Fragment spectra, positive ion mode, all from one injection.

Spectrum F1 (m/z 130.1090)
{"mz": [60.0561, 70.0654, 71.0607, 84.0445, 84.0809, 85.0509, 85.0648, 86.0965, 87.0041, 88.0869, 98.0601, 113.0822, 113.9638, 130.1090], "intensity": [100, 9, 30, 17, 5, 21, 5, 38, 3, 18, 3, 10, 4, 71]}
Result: Likely formula C4H11N5 ([M+H]+, ion C4H12N5+). Likely class: Organonitrogen compounds. tR 0.8 min.
Annotated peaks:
- 71.0607 C3H7N2+ (loss of CH5N3)
- 88.0869 C3H10N3+ (loss of CH2N2)
- 113.0822 C4H9N4+ (loss of NH3)
- 130.1090 C4H12N5+ precursor

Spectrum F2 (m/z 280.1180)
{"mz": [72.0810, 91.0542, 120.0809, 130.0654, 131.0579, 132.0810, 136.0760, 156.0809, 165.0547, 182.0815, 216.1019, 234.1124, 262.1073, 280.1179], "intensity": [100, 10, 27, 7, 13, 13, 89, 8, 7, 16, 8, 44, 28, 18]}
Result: The ion is C14H18NO5+. Likely class: Carboxylic acids and derivatives. tR 0.6 min.
Annotated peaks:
- 72.0810 C4H10N+
- 91.0542 C7H7+
- 120.0809 C8H10N+
- 130.0654 C9H8N+
- 132.0810 C9H10N+
- 136.0760 C8H10NO+
- 156.0809 C11H10N+
- 165.0547 C9H9O3+
- 182.0815 C9H12NO3+ (loss of C5H6O2)
- 216.1019 C13H14NO2+ (loss of CH2O2 + H2O)
- 234.1124 C13H16NO3+ (loss of CH2O2)
- 262.1073 C14H16NO4+ (loss of H2O)
- 280.1179 C14H18NO5+ precursor

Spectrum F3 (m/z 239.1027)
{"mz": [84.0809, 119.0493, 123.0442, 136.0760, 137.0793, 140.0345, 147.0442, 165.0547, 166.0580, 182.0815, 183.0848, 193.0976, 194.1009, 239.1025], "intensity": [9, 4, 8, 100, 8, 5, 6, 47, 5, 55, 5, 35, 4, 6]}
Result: Neutral formula C11H14N2O4 ([M+H]+); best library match Gly-Tyr, SMILES NCC(=O)NC(Cc1ccc(O)cc1)C(=O)O. Class: Carboxylic acids and derivatives. tR 0.4 min.
Annotated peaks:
- 84.0809 C5H10N+
- 119.0493 C8H7O+
- 123.0442 C7H7O2+
- 136.0760 C8H10NO+ tyrosine immonium
- 140.0345 C6H6NO3+ (loss of C5H9NO)
- 147.0442 C9H7O2+ (loss of C2H8N2O2)
- 165.0547 C9H9O3+ (loss of C2H6N2O)
- 182.0815 C9H12NO3+ (loss of C2H3NO)
- 193.0976 C10H13N2O2+ (loss of CH2O2)
- 239.1025 C11H15N2O4+ precursor

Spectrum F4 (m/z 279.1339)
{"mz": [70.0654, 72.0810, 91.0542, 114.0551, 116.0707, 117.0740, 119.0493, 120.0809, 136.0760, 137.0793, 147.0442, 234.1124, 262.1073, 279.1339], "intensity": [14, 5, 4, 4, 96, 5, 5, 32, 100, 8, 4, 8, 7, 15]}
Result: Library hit: tyrosyl-proline; C14H18N2O4; [M+H]+; NC(Cc1ccc(O)cc1)C(=O)N1CCCC1C(=O)O. Class: Organic acids and derivatives / Carboxylic acids and derivatives. tR 0.7 min.
Annotated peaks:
- 70.0654 C4H8N+ pyrrolinium (proline/pyrrolidine immonium)
- 72.0810 C4H10N+
- 91.0542 C7H7+ benzyl/tropylium
- 114.0551 C5H8NO2+
- 116.0707 C5H10NO2+
- 119.0493 C8H7O+
- 120.0809 C8H10N+ phenylalanine immonium
- 136.0760 C8H10NO+ tyrosine immonium
- 147.0442 C9H7O2+
- 234.1124 C13H16NO3+ (loss of CH3NO)
- 262.1073 C14H16NO4+ (loss of NH3)
- 279.1339 C14H19N2O4+ precursor

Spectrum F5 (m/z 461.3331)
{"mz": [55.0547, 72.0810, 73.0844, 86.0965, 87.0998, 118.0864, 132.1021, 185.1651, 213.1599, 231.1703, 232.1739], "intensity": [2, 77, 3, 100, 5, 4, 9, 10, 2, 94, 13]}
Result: The ion is C22H45N4O6+. Likely class: Carboxylic acids and derivatives. tR 0.8 min.
Annotated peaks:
- 72.0810 C4H10N+
- 86.0965 C5H12N+
- 118.0864 C5H12NO2+
- 132.1021 C6H14NO2+
- 185.1651 C10H21N2O+
- 231.1703 C11H23N2O3+

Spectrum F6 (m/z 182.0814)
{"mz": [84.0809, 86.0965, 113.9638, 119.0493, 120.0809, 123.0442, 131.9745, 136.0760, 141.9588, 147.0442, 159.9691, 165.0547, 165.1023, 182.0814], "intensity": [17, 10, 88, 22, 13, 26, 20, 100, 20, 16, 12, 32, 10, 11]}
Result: The ion is C9H12NO3+. Likely class: Carboxylic acids and derivatives. Possibly formed in the source. tR 0.5 min.
Annotated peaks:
- 84.0809 C5H10N+ (loss of C4H2O3)
- 119.0493 C8H7O+ (loss of CH5NO2)
- 120.0809 C8H10N+ (loss of CH2O3)
- 123.0442 C7H7O2+ (loss of C2H5NO)
- 136.0760 C8H10NO+ (loss of CH2O2)
- 147.0442 C9H7O2+ (loss of H2O + NH3)
- 165.0547 C9H9O3+ (loss of NH3)
- 182.0814 C9H12NO3+ precursor

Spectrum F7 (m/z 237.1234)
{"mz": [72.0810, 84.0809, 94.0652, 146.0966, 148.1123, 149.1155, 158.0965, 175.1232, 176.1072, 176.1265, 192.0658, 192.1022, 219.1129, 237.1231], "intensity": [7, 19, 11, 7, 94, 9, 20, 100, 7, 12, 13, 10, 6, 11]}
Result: The ion is C12H17N2O3+. tR 0.8 min.
Annotated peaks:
- 72.0810 C4H10N+
- 84.0809 C5H10N+
- 94.0652 C6H8N+
- 146.0966 C10H12N+ (loss of C2H5NO3)
- 148.1123 C10H14N+ (loss of C2H3NO3)
- 158.0965 C11H12N+ (loss of CH5NO3)
- 175.1232 C11H15N2+ (loss of CH2O3)
- 176.1072 C11H14NO+ (loss of CH3NO2)
- 192.0658 C10H10NO3+ (loss of C2H7N)
- 192.1022 C11H14NO2+ (loss of CH3NO)
- 219.1129 C12H15N2O2+ (loss of H2O)
- 237.1231 C12H17N2O3+ precursor
Ranked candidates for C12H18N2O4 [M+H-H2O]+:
- pyrraline, NC(CCCCn1c(C=O)ccc1CO)C(=O)O (0.25)
- not listed (0.75)

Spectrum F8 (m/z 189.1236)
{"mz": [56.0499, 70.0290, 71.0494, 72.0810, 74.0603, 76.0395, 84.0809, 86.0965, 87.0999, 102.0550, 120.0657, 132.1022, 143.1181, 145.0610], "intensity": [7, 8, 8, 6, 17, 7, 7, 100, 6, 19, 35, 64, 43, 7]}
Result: Likely formula C8H16N2O3 ([M+H]+, ion C8H17N2O3+). tR 0.7 min.
Annotated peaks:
- 56.0499 C3H6N+
- 70.0290 C3H4NO+
- 71.0494 C4H7O+
- 72.0810 C4H10N+
- 74.0603 C3H8NO+
- 76.0395 C2H6NO2+
- 84.0809 C5H10N+
- 86.0965 C5H12N+
- 102.0550 C4H8NO2+ (loss of C4H9NO)
- 120.0657 C4H10NO3+ (loss of C4H7N)
- 132.1022 C6H14NO2+ (loss of C2H3NO)
- 143.1181 C7H15N2O+ (loss of CH2O2)
- 145.0610 C5H9N2O3+ (loss of C3H8)
Ranked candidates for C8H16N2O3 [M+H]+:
- Gly-Ile, CCC(C)C(NC(=O)CN)C(=O)O (0.14)
- Gly-Leu, CC(C)CC(NC(=O)CN)C(=O)O (0.07)
- not listed (0.79)

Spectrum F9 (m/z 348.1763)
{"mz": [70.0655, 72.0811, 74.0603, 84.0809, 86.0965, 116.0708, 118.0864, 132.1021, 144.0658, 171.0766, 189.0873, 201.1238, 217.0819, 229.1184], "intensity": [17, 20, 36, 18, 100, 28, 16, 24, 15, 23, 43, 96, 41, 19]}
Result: Ion formula probably C14H26N3O7+. tR 0.8 min.
Annotated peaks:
- 70.0655 C4H8N+
- 72.0811 C4H10N+
- 74.0603 C3H8NO+
- 84.0809 C5H10N+
- 86.0965 C5H12N+
- 116.0708 C5H10NO2+
- 118.0864 C5H12NO2+
- 132.1021 C6H14NO2+
- 144.0658 C6H10NO3+
- 171.0766 C7H11N2O3+
- 189.0873 C7H13N2O4+
- 201.1238 C9H17N2O3+
- 217.0819 C8H13N2O5+
- 229.1184 C10H17N2O4+

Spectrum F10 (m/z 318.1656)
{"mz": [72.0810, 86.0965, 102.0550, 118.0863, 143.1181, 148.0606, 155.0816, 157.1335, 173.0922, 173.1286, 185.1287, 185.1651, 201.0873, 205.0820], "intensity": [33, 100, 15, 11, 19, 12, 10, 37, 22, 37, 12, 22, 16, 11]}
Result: Likely formula C13H23N3O6 ([M+H]+, ion C13H24N3O6+). tR 0.5 min.
Annotated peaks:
- 72.0810 C4H10N+
- 86.0965 C5H12N+
- 102.0550 C4H8NO2+
- 118.0863 C5H12NO2+
- 143.1181 C7H15N2O+
- 148.0606 C5H10NO4+
- 155.0816 C7H11N2O2+
- 157.1335 C8H17N2O+
- 173.0922 C7H13N2O3+
- 173.1286 C8H17N2O2+
- 185.1287 C9H17N2O2+
- 185.1651 C10H21N2O+
- 201.0873 C8H13N2O4+
- 205.0820 C7H13N2O5+

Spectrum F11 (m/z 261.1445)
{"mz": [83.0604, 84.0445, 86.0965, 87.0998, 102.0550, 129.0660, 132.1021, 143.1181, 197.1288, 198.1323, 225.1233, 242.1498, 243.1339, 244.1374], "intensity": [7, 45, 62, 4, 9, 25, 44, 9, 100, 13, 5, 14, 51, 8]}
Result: Likely formula C11H20N2O5 ([M+H]+, ion C11H21N2O5+). Likely class: Carboxylic acids and derivatives. tR 0.6 min.
Annotated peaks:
- 83.0604 C4H7N2+
- 84.0445 C4H6NO+
- 86.0965 C5H12N+
- 102.0550 C4H8NO2+
- 129.0660 C5H9N2O2+
- 132.1021 C6H14NO2+
- 143.1181 C7H15N2O+
- 197.1288 C10H17N2O2+ (loss of CH2O2 + H2O)
- 225.1233 C11H17N2O3+ (loss of 2 H2O)
- 243.1339 C11H19N2O4+ (loss of H2O)
Ranked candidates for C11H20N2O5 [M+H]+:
- glutamylisoleucine, CCC(C)C(NC(=O)C(N)CCC(=O)O)C(=O)O (0.43)
- Glu-Leu, CC(C)CC(NC(=O)C(N)CCC(=O)O)C(=O)O (0.03)
- gamma-Glu-Ile, CCC(C)C(NC(=O)CCC(N)C(=O)O)C(=O)O (0.03)
- not listed (0.51)

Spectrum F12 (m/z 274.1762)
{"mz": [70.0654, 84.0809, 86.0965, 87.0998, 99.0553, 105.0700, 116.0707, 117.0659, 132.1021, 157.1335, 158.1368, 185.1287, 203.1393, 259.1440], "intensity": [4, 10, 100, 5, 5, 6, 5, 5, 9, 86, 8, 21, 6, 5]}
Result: Likely formula C12H23N3O4 ([M+H]+, ion C12H24N3O4+). Likely class: Polypeptides. tR 0.6 min.
Annotated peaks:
- 70.0654 C4H8N+
- 84.0809 C5H10N+
- 86.0965 C5H12N+
- 99.0553 C4H7N2O+
- 105.0700 C8H9+
- 116.0707 C5H10NO2+
- 117.0659 C4H9N2O2+
- 132.1021 C6H14NO2+
- 157.1335 C8H17N2O+
- 185.1287 C9H17N2O2+ (loss of C3H7NO2)
- 203.1393 C9H19N2O3+ (loss of C3H5NO)
Ranked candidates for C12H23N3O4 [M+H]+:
- Ile-Ala-Ala, CCC(C)C(N)C(=O)NC(C)C(=O)NC(C)C(=O)O (0.15)
- Leu-Ala-Ala, CC(C)CC(N)C(=O)NC(C)C(=O)NC(C)C(=O)O (0.11)
- not listed (0.74)

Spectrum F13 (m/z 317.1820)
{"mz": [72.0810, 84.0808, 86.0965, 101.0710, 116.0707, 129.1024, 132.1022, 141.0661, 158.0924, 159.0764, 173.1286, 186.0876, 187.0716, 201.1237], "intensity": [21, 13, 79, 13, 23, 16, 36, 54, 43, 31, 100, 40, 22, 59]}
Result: Likely formula C13H24N4O5 ([M+H]+, ion C13H25N4O5+). Likely class: Polypeptides. tR 0.8 min.
Annotated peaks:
- 72.0810 C4H10N+
- 84.0808 C5H10N+
- 86.0965 C5H12N+
- 101.0710 C4H9N2O+
- 116.0707 C5H10NO2+
- 129.1024 C6H13N2O+
- 132.1022 C6H14NO2+
- 141.0661 C6H9N2O2+
- 158.0924 C6H12N3O2+
- 159.0764 C6H11N2O3+
- 173.1286 C8H17N2O2+
- 186.0876 C7H12N3O3+
- 187.0716 C7H11N2O4+
- 201.1237 C9H17N2O3+
Ranked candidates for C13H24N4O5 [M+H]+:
- Asn-Ala-Ile, CCC(C)C(NC(=O)C(C)NC(=O)C(N)CC(N)=O)C(=O)O (0.11)
- Asn-Ala-Leu, CC(C)CC(NC(=O)C(C)NC(=O)C(N)CC(N)=O)C(=O)O (0.11)
- not listed (0.78)

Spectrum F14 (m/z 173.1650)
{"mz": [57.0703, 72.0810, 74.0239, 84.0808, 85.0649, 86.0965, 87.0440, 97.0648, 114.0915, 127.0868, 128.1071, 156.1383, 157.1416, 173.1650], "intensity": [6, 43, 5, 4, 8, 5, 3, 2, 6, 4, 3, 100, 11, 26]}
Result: Likely formula C9H20N2O ([M+H]+, ion C9H21N2O+). Likely class: Carboximidic acids and derivatives. tR 0.7 min.
Annotated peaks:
- 57.0703 C4H9+
- 72.0810 C4H10N+
- 85.0649 C5H9O+ (loss of C4H12N2)
- 86.0965 C5H12N+ (loss of C4H9NO)
- 114.0915 C6H12NO+ (loss of C3H9N)
- 156.1383 C9H18NO+ (loss of NH3)
- 173.1650 C9H21N2O+ precursor

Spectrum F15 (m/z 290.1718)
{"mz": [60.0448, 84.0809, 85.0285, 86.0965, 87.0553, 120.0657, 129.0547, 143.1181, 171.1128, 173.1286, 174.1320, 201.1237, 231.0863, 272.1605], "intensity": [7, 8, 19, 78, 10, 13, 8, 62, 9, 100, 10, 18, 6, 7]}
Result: Likely formula C12H23N3O5 ([M+H]+, ion C12H24N3O5+). Likely class: Carboxylic acids and derivatives. tR 0.6 min.
Annotated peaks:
- 60.0448 C2H6NO+
- 84.0809 C5H10N+
- 85.0285 C4H5O2+
- 86.0965 C5H12N+
- 87.0553 C3H7N2O+
- 120.0657 C4H10NO3+
- 129.0547 C6H9O3+
- 143.1181 C7H15N2O+
- 171.1128 C8H15N2O2+
- 173.1286 C8H17N2O2+
- 201.1237 C9H17N2O3+ (loss of C3H7NO2)
- 272.1605 C12H22N3O4+ (loss of H2O)
Ranked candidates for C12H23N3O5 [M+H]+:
- Leu-Ser-Ala, CC(C)CC(N)C(=O)NC(CO)C(=O)NC(C)C(=O)O (0.08)
- Ser-Leu-Ala, CC(C)CC(NC(=O)C(N)CO)C(=O)NC(C)C(=O)O (0.07)
- Gly-Leu-Thr, CC(C)CC(NC(=O)CN)C(=O)NC(C(=O)O)C(C)O (0.06)
- not listed (0.79)

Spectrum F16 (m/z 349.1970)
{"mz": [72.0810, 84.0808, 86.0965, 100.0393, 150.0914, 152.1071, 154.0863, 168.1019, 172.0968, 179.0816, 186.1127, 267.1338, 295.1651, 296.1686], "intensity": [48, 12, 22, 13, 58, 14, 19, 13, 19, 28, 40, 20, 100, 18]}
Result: Likely formula C15H28N2O7 ([M+H]+, ion C15H29N2O7+). Likely class: Carboxylic acids and derivatives. tR 0.6 min.
Annotated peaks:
- 72.0810 C4H10N+
- 84.0808 C5H10N+
- 86.0965 C5H12N+
- 100.0393 C4H6NO2+
- 150.0914 C9H12NO+
- 152.1071 C9H14NO+
- 154.0863 C8H12NO2+
- 168.1019 C9H14NO2+
- 172.0968 C8H14NO3+
- 179.0816 C9H11N2O2+
- 186.1127 C9H16NO3+
- 267.1338 C13H19N2O4+ (loss of C2H10O3)
- 295.1651 C15H23N2O4+ (loss of 3 H2O)

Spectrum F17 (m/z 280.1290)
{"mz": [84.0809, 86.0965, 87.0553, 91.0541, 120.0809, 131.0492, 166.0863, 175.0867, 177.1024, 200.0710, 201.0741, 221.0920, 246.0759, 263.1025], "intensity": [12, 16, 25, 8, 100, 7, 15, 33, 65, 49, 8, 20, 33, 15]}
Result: Level 2: asparaginyl-phenylalanine | C13H17N3O4 | [M+H]+ | NC(=O)CC(N)C(=O)NC(Cc1ccccc1)C(=O)O. Compound class: Organic acids and derivatives > Carboxylic acids and derivatives. tR 0.9 min.
Annotated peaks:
- 84.0809 C5H10N+
- 86.0965 C5H12N+
- 87.0553 C3H7N2O+
- 91.0541 C7H7+ benzyl/tropylium
- 120.0809 C8H10N+ phenylalanine immonium
- 131.0492 C9H7O+
- 166.0863 C9H12NO2+
- 175.0867 C10H11N2O+
- 177.1024 C10H13N2O+
- 200.0710 C12H10NO2+ (loss of CH8N2O2)
- 221.0920 C11H13N2O3+ (loss of C2H5NO)
- 263.1025 C13H15N2O4+ (loss of NH3)

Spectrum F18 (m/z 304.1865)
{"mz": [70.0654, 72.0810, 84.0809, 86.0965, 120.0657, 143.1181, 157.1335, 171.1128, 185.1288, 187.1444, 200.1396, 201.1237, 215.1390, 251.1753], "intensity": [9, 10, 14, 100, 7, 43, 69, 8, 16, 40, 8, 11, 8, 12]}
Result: Likely formula C13H25N3O5 ([M+H]+, ion C13H26N3O5+). Likely class: Polypeptides. tR 0.5 min.
Annotated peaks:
- 70.0654 C4H8N+
- 72.0810 C4H10N+
- 84.0809 C5H10N+
- 86.0965 C5H12N+
- 120.0657 C4H10NO3+
- 143.1181 C7H15N2O+
- 157.1335 C8H17N2O+
- 171.1128 C8H15N2O2+
- 185.1288 C9H17N2O2+
- 187.1444 C9H19N2O2+
- 200.1396 C9H18N3O2+
- 201.1237 C9H17N2O3+
- 215.1390 C10H19N2O3+ (loss of C3H7NO2)
Ranked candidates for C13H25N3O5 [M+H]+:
- Ile-Ala-Thr, CCC(C)C(N)C(=O)NC(C)C(=O)NC(C(=O)O)C(C)O (0.24)
- Leu-Ala-Thr, CC(C)CC(N)C(=O)NC(C)C(=O)NC(C(=O)O)C(C)O (0.06)
- not listed (0.70)

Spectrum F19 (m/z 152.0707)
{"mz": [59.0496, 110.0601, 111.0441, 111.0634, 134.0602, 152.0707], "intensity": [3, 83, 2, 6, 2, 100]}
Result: The ion is C8H10NO2+. tR 0.8 min.
Annotated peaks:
- 110.0601 C6H8NO+ (loss of C2H2O)
- 152.0707 C8H10NO2+ precursor

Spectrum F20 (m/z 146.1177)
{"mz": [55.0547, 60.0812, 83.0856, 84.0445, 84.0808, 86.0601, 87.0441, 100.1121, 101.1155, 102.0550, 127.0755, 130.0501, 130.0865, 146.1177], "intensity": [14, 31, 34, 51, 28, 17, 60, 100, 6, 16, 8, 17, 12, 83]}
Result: The ion is C7H16NO2+. Likely class: Carboxylic acids and derivatives. tR 0.6 min.
Annotated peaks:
- 55.0547 C4H7+ (loss of C3H9NO2)
- 60.0812 C3H10N+ (loss of C4H6O2)
- 83.0856 C6H11+ (loss of CH5NO2)
- 84.0445 C4H6NO+ (loss of C3H10O)
- 84.0808 C5H10N+ (loss of C2H6O2)
- 86.0601 C4H8NO+ (loss of C3H8O)
- 87.0441 C4H7O2+ (loss of C3H9N)
- 100.1121 C6H14N+ (loss of CH2O2)
- 102.0550 C4H8NO2+ (loss of C3H8)
- 130.0865 C6H12NO2+ (loss of CH4)
- 146.1177 C7H16NO2+ precursor

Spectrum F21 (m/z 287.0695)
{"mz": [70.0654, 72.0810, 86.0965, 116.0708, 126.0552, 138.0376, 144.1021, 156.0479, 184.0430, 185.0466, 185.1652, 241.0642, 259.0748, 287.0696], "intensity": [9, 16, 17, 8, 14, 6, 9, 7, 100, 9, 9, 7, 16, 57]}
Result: Ion formula probably C11H15N2O5S+. tR 0.7 min.
Annotated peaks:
- 70.0654 C4H8N+
- 72.0810 C4H10N+
- 86.0965 C5H12N+
- 116.0708 C5H10NO2+
- 126.0552 C6H8NO2+
- 138.0376 C7H8NS+
- 156.0479 C7H10NOS+
- 184.0430 C8H10NO2S+
- 241.0642 C10H13N2O3S+ (loss of CH2O2)
- 259.0748 C10H15N2O4S+ (loss of CO)
- 287.0696 C11H15N2O5S+ precursor

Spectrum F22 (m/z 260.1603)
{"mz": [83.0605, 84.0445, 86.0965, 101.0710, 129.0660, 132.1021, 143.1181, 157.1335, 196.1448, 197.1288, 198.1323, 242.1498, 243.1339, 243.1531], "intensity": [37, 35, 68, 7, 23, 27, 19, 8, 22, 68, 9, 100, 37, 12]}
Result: Likely formula C11H21N3O4 ([M+H]+, ion C11H22N3O4+). Likely class: Carboxylic acids and derivatives. tR 0.5 min.
Annotated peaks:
- 83.0605 C4H7N2+
- 84.0445 C4H6NO+
- 86.0965 C5H12N+
- 101.0710 C4H9N2O+
- 129.0660 C5H9N2O2+
- 132.1021 C6H14NO2+
- 143.1181 C7H15N2O+
- 157.1335 C8H17N2O+
- 196.1448 C10H18N3O+ (loss of CH2O2 + H2O)
- 197.1288 C10H17N2O2+ (loss of CH5NO2)
- 242.1498 C11H20N3O3+ (loss of H2O)
- 243.1339 C11H19N2O4+ (loss of NH3)
Ranked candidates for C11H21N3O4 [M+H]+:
- Gln-Ile, CCC(C)C(NC(=O)C(N)CCC(N)=O)C(=O)O (0.10)
- Gln-Leu, CC(C)CC(NC(=O)C(N)CCC(N)=O)C(=O)O (0.06)
- not listed (0.84)

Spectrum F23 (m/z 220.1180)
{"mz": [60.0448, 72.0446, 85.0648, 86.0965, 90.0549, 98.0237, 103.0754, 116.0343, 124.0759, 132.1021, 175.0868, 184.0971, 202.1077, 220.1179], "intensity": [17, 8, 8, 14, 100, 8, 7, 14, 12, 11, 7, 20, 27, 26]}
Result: C9H17NO5, seen as [M+H]+. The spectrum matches pantothenic acid, CC(C)(CO)C(O)C(=O)NCCC(=O)O (MSI level 2). Class: Organic oxygen compounds / Organooxygen compounds. tR 0.6 min.
Annotated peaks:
- 72.0446 C3H6NO+
- 85.0648 C5H9O+
- 86.0965 C5H12N+
- 90.0549 C3H8NO2+
- 98.0237 C4H4NO2+
- 103.0754 C5H11O2+
- 116.0343 C4H6NO3+
- 124.0759 C7H10NO+ (loss of C2H8O4)
- 184.0971 C9H14NO3+ (loss of 2 H2O)
- 202.1077 C9H16NO4+ (loss of H2O)
- 220.1179 C9H18NO5+ precursor

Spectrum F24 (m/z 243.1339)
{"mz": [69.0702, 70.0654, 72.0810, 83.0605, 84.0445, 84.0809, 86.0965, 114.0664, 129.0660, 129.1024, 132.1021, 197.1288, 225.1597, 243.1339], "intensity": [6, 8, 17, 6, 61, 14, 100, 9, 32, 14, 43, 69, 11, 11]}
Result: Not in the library, but it fragments like Pyroglutamylvaline (CC(C)C(NC(=O)C1CCC(=O)N1)C(=O)O) offset by +14.0157 = +CH2. So [M+H]+ of C11H18N2O4. The link is tentative. tR 0.6 min.
Annotated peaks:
- 69.0702 C5H9+
- 70.0654 C4H8N+
- 72.0810 C4H10N+
- 84.0445 C4H6NO+
- 84.0809 C5H10N+
- 86.0965 C5H12N+
- 129.0660 C5H9N2O2+
- 132.1021 C6H14NO2+
- 197.1288 C10H17N2O2+ (loss of CH2O2)
- 243.1339 C11H19N2O4+ precursor

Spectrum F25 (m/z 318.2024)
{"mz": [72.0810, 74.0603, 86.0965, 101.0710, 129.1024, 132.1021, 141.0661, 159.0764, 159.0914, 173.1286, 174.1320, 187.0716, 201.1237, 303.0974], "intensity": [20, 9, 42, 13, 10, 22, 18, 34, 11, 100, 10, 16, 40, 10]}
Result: Likely formula C14H27N3O5 ([M+H]+, ion C14H28N3O5+). Likely class: Polypeptides. tR 0.8 min.
Annotated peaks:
- 72.0810 C4H10N+
- 74.0603 C3H8NO+
- 86.0965 C5H12N+
- 101.0710 C4H9N2O+
- 129.1024 C6H13N2O+
- 132.1021 C6H14NO2+
- 141.0661 C6H9N2O2+
- 159.0764 C6H11N2O3+
- 159.0914 C10H11N2+
- 173.1286 C8H17N2O2+
- 187.0716 C7H11N2O4+
- 201.1237 C9H17N2O3+
Ranked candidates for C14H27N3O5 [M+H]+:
- Thr-Val-Val, CC(C)C(NC(=O)C(NC(=O)C(N)C(C)O)C(C)C)C(=O)O (0.16)
- Ser-Leu-Val, CC(C)CC(NC(=O)C(N)CO)C(=O)NC(C(=O)O)C(C)C (0.03)
- not listed (0.81)

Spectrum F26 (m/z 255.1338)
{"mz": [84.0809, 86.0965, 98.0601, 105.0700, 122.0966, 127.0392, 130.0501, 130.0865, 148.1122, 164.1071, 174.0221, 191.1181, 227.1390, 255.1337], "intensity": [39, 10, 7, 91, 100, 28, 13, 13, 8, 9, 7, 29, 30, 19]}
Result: Ion formula probably C12H19N2O4+. tR 0.7 min.
Annotated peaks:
- 84.0809 C5H10N+
- 86.0965 C5H12N+
- 98.0601 C5H8NO+
- 105.0700 C8H9+
- 122.0966 C8H12N+
- 127.0392 C6H7O3+
- 130.0501 C5H8NO3+
- 130.0865 C6H12NO2+
- 148.1122 C10H14N+
- 164.1071 C10H14NO+ (loss of C2H5NO3)
- 191.1181 C11H15N2O+ (loss of CH2O2 + H2O)
- 227.1390 C11H19N2O3+ (loss of CO)
- 255.1337 C12H19N2O4+ precursor

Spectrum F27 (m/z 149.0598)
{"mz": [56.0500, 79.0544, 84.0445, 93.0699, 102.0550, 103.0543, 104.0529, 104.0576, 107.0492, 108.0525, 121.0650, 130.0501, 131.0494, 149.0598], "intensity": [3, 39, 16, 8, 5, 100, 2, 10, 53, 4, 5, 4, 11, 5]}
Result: Likely formula C9H8O2 ([M+H]+, ion C9H9O2+). tR 0.5 min.
Annotated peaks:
- 79.0544 C6H7+ (loss of C3H2O2)
- 93.0699 C7H9+ (loss of C2O2)
- 103.0543 C8H7+ (loss of CH2O2)
- 107.0492 C7H7O+ (loss of C2H2O)
- 121.0650 C8H9O+ (loss of CO)
- 131.0494 C9H7O+ (loss of H2O)
- 149.0598 C9H9O2+ precursor

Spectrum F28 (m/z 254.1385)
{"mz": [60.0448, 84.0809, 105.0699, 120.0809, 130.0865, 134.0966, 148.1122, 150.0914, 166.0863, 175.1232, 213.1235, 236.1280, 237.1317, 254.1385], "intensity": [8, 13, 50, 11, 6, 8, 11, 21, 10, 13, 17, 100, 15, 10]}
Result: Likely formula C13H19NO4 ([M+H]+, ion C13H20NO4+). tR 0.9 min.
Annotated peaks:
- 60.0448 C2H6NO+
- 84.0809 C5H10N+
- 105.0699 C8H9+
- 120.0809 C8H10N+
- 130.0865 C6H12NO2+
- 134.0966 C9H12N+
- 148.1122 C10H14N+
- 150.0914 C9H12NO+
- 166.0863 C9H12NO2+ (loss of C4H8O2)
- 236.1280 C13H18NO3+ (loss of H2O)
- 254.1385 C13H20NO4+ precursor

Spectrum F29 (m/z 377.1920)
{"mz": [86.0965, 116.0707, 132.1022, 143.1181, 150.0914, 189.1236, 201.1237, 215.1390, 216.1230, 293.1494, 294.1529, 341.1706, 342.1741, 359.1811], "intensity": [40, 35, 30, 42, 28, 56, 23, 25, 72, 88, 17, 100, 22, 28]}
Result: Likely formula C16H28N2O8 ([M+H]+, ion C16H29N2O8+). Likely class: Carboxylic acids and derivatives. tR 0.6 min.
Annotated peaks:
- 86.0965 C5H12N+
- 116.0707 C5H10NO2+
- 132.1022 C6H14NO2+
- 143.1181 C7H15N2O+
- 150.0914 C9H12NO+
- 189.1236 C8H17N2O3+
- 201.1237 C9H17N2O3+
- 215.1390 C10H19N2O3+
- 216.1230 C10H18NO4+
- 293.1494 C15H21N2O4+ (loss of CH8O4)
- 341.1706 C16H25N2O6+ (loss of 2 H2O)
- 359.1811 C16H27N2O7+ (loss of H2O)

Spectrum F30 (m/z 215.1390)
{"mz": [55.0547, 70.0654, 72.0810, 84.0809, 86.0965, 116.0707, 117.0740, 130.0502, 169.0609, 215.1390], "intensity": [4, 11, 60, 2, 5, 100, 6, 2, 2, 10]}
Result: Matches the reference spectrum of Valylproline. Formula C10H18N2O3, ion [M+H]+, structure CC(C)C(N)C(=O)N1CCCC1C(=O)O. tR 0.5 min.
Annotated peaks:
- 55.0547 C4H7+
- 70.0654 C4H8N+ pyrrolinium (proline/pyrrolidine immonium)
- 72.0810 C4H10N+ valine immonium
- 84.0809 C5H10N+
- 86.0965 C5H12N+
- 116.0707 C5H10NO2+ (loss of C5H9NO)
- 215.1390 C10H19N2O3+ precursor

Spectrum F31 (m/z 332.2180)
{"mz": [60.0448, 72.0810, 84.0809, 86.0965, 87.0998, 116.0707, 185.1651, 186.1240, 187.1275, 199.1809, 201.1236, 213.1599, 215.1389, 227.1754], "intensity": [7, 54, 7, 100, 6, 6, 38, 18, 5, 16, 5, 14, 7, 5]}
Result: Likely formula C15H29N3O5 ([M+H]+, ion C15H30N3O5+). tR 0.8 min.
Annotated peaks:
- 60.0448 C2H6NO+
- 72.0810 C4H10N+
- 84.0809 C5H10N+
- 86.0965 C5H12N+
- 116.0707 C5H10NO2+
- 185.1651 C10H21N2O+
- 186.1240 C8H16N3O2+
- 199.1809 C11H23N2O+
- 201.1236 C9H17N2O3+
- 213.1599 C11H21N2O2+
- 215.1389 C10H19N2O3+
- 227.1754 C12H23N2O2+
Ranked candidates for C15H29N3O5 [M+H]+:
- Leu-Val-Thr, CC(C)CC(N)C(=O)NC(C(=O)NC(C(=O)O)C(C)O)C(C)C (0.09)
- Ile-Val-Thr, CCC(C)C(N)C(=O)NC(C(=O)NC(C(=O)O)C(C)O)C(C)C (0.03)
- not listed (0.88)

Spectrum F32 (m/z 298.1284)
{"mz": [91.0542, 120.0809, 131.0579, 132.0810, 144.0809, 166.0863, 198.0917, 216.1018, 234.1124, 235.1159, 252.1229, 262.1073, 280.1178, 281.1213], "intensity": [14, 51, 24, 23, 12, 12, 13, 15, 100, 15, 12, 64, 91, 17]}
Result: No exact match. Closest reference: a known compound, O=CC(NC(Cc1ccccc1)C(=O)O)C(O)C(O)C(O)CO ([M+H]+ 328.1391), shifted by -30.0106 (-CH2O). So [M+H]+ of C14H19NO6. Treat the relationship as a lead only. tR 0.5 min.
Annotated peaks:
- 91.0542 C7H7+
- 120.0809 C8H10N+
- 132.0810 C9H10N+
- 144.0809 C10H10N+
- 166.0863 C9H12NO2+
- 198.0917 C13H12NO+
- 216.1018 C13H14NO2+ (loss of CH6O4)
- 234.1124 C13H16NO3+ (loss of CH2O2 + H2O)
- 252.1229 C13H18NO4+ (loss of CH2O2)
- 262.1073 C14H16NO4+ (loss of 2 H2O)
- 280.1178 C14H18NO5+ (loss of H2O)

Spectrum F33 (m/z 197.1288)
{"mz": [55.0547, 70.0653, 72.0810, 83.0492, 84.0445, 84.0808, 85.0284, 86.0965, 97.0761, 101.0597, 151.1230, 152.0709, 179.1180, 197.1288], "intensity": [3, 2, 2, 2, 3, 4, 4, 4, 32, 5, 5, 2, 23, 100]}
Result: Ion formula probably C10H17N2O2+. tR 0.7 min.
Annotated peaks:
- 55.0547 C4H7+
- 70.0653 C4H8N+
- 72.0810 C4H10N+
- 83.0492 C5H7O+
- 84.0445 C4H6NO+
- 84.0808 C5H10N+
- 85.0284 C4H5O2+
- 86.0965 C5H12N+
- 97.0761 C5H9N2+
- 101.0597 C5H9O2+ (loss of C5H8N2)
- 151.1230 C9H15N2+ (loss of CH2O2)
- 152.0709 C8H10NO2+ (loss of C2H7N)
- 179.1180 C10H15N2O+ (loss of H2O)
- 197.1288 C10H17N2O2+ precursor
